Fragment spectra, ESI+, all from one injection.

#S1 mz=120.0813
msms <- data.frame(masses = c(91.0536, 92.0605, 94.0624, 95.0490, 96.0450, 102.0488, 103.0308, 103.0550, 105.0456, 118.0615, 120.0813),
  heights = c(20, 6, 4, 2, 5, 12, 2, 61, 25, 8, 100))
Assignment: The ion is C8H10N+. (p = 1.00). Eluted at 1.1 min.
Annotated peaks: 120.0813 C8H10N+ precursor | 103.0550 C8H7+ (NH3 lost) | 91.0536 C7H7+ (CH3N lost)

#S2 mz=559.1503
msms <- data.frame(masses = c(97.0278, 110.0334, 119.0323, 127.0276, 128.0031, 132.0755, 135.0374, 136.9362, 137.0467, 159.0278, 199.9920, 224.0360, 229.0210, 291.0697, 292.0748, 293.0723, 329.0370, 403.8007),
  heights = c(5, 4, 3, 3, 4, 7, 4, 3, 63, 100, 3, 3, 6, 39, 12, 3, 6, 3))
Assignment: The ion is C20H24N8NaO10+. Likely class: Purine nucleosides. (p = 0.99). Eluted at 0.8 min.
Annotated peaks: 137.0467 C5H5N4O+ | 97.0278 C5H5O2+
Chance of each structure for C10H12N4O5 [2M+Na]+: Inosine, O=c1nc[nH]c2c1ncn2C1OC(CO)C(O)C1O (0.30) | other (0.70)

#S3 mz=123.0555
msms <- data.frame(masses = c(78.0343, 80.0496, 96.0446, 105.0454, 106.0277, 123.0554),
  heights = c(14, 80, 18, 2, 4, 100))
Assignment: The ion is C6H7N2O+. Likely class: Pyridines and derivatives. (p = 1.00). Eluted at 1.0 min.
Annotated peaks: 123.0554 C6H7N2O+ precursor | 106.0277 C6H4NO+ (NH3 lost) | 96.0446 C5H6NO+ (HCN lost) | 80.0496 C5H6N+ (HNCO lost) | 78.0343 C5H4N+ (CH3NO lost)

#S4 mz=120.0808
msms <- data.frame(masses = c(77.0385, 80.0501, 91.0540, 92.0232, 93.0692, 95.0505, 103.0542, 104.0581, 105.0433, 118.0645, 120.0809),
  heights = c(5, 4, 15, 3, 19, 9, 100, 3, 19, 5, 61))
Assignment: The ion is C8H10N+. (p = 1.00). Eluted at 0.8 min.
Annotated peaks: 120.0809 C8H10N+ precursor | 103.0542 C8H7+ (NH3 lost) | 93.0692 C7H9+ (HCN lost) | 91.0540 C7H7+ (CH3N lost) | 80.0501 C5H6N+ (C3H4 lost) | 77.0385 C6H5+ (C2H5N lost)

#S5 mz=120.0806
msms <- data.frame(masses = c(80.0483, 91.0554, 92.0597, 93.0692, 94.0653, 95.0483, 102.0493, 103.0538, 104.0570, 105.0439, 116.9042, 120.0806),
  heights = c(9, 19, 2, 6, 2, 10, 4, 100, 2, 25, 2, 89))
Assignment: The ion is C8H10N+. (p = 1.00). Eluted at 0.9 min.
Annotated peaks: 120.0806 C8H10N+ precursor | 103.0538 C8H7+ (NH3 lost) | 93.0692 C7H9+ (HCN lost) | 91.0554 C7H7+ (CH3N lost) | 80.0483 C5H6N+ (C3H4 lost)

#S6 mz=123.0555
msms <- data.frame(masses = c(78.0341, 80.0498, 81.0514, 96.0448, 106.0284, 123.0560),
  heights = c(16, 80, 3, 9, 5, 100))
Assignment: C6H6N2O, seen as [M+H]+; assigned to Nicotinamide, NC(=O)c1cccnc1. Likely class: Pyridines and derivatives. (p = 0.91). Eluted at 1.1 min.
Annotated peaks: 123.0560 C6H7N2O+ precursor | 106.0284 C6H4NO+ (NH3 lost) | 96.0448 C5H6NO+ (HCN lost) | 80.0498 C5H6N+ (HNCO lost) | 78.0341 C5H4N+ (CH3NO lost)
Chance of each structure for C6H6N2O [M+H]+: Nicotinamide, NC(=O)c1cccnc1 (0.91) | other (0.09)

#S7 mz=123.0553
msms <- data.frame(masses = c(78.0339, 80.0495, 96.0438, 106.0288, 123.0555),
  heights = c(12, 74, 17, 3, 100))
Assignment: The ion is C6H7N2O+. Likely class: Pyridines and derivatives. (p = 1.00). Eluted at 1.1 min.
Annotated peaks: 123.0555 C6H7N2O+ precursor | 96.0438 C5H6NO+ (HCN lost) | 80.0495 C5H6N+ (HNCO lost) | 78.0339 C5H4N+ (CH3NO lost)

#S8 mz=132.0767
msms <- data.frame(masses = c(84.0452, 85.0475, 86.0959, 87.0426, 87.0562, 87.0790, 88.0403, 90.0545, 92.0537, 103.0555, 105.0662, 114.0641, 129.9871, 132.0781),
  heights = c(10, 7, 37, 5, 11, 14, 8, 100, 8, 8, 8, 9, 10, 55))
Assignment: Ion C4H10N3O2+, likely [M+H]+ of C4H9N3O2; structure open. Likely class: Carboxylic acids and derivatives. (p = 0.97). Eluted at 0.9 min.
Annotated peaks: 132.0781 C4H10N3O2+ precursor | 105.0662 C3H9N2O2+ (HCN lost) | 90.0545 C3H8NO2+ (CH2N2 lost) | 88.0403 C3H6NO2+ (CH4N2 lost) | 87.0562 C3H7N2O+ (CH3NO lost)
Chance of each structure for C4H9N3O2 [M+H]+: Creatine, CN(CC(=O)O)C(=N)N (0.37) | 2-[[(E)-aminomethylideneamino]-methylamino]acetic acid, CN(CC(=O)O)N=CN (0.04) | 2-carbamimidamidopropanoic acid, CC(NC(=N)N)C(=O)O (0.03) | other (0.56)

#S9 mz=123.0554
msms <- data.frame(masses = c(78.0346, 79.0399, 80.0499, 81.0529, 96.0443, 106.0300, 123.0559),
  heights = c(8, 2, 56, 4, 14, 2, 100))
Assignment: C6H6N2O, seen as [M+H]+; assigned to Nicotinamide, NC(=O)c1cccnc1. Likely class: Pyridines and derivatives. (p = 0.91). Eluted at 1.2 min.
Annotated peaks: 123.0559 C6H7N2O+ precursor | 96.0443 C5H6NO+ (HCN lost) | 80.0499 C5H6N+ (HNCO lost) | 78.0346 C5H4N+ (CH3NO lost)
Chance of each structure for C6H6N2O [M+H]+: Nicotinamide, NC(=O)c1cccnc1 (0.91) | other (0.09)

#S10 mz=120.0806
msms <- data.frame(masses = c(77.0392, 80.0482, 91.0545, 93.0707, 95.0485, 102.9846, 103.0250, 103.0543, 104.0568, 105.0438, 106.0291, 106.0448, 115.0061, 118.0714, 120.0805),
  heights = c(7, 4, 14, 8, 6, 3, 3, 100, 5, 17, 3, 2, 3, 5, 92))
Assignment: The ion is C8H10N+. (p = 1.00). Eluted at 0.9 min.
Annotated peaks: 120.0805 C8H10N+ precursor | 103.0543 C8H7+ (NH3 lost) | 93.0707 C7H9+ (HCN lost) | 91.0545 C7H7+ (CH3N lost) | 77.0392 C6H5+ (C2H5N lost)

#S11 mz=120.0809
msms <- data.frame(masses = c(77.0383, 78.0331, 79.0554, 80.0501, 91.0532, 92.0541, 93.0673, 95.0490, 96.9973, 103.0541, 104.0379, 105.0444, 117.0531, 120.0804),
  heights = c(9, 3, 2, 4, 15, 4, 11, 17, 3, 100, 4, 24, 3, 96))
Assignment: The ion is C8H10N+. (p = 1.00). Eluted at 0.8 min.
Annotated peaks: 120.0804 C8H10N+ precursor | 103.0541 C8H7+ (NH3 lost) | 91.0532 C7H7+ (CH3N lost) | 80.0501 C5H6N+ (C3H4 lost) | 77.0383 C6H5+ (C2H5N lost)

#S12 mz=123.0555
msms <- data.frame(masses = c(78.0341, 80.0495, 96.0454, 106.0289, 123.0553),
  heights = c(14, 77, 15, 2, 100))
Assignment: C6H6N2O, seen as [M+H]+; assigned to Nicotinamide, NC(=O)c1cccnc1. Likely class: Pyridines and derivatives. (p = 0.91). Eluted at 1.2 min.
Annotated peaks: 123.0553 C6H7N2O+ precursor | 96.0454 C5H6NO+ (HCN lost) | 80.0495 C5H6N+ (HNCO lost) | 78.0341 C5H4N+ (CH3NO lost)
Chance of each structure for C6H6N2O [M+H]+: Nicotinamide, NC(=O)c1cccnc1 (0.91) | other (0.09)

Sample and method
Organism or sample type: Mus musculus
MS platform: maXis
Preparation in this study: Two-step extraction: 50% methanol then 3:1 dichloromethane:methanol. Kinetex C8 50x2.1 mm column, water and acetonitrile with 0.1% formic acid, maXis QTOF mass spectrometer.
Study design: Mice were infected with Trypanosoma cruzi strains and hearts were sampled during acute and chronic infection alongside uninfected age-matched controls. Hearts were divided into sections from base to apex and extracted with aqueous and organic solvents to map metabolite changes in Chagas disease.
Material: heart tissue
Health: uninfected control
Project: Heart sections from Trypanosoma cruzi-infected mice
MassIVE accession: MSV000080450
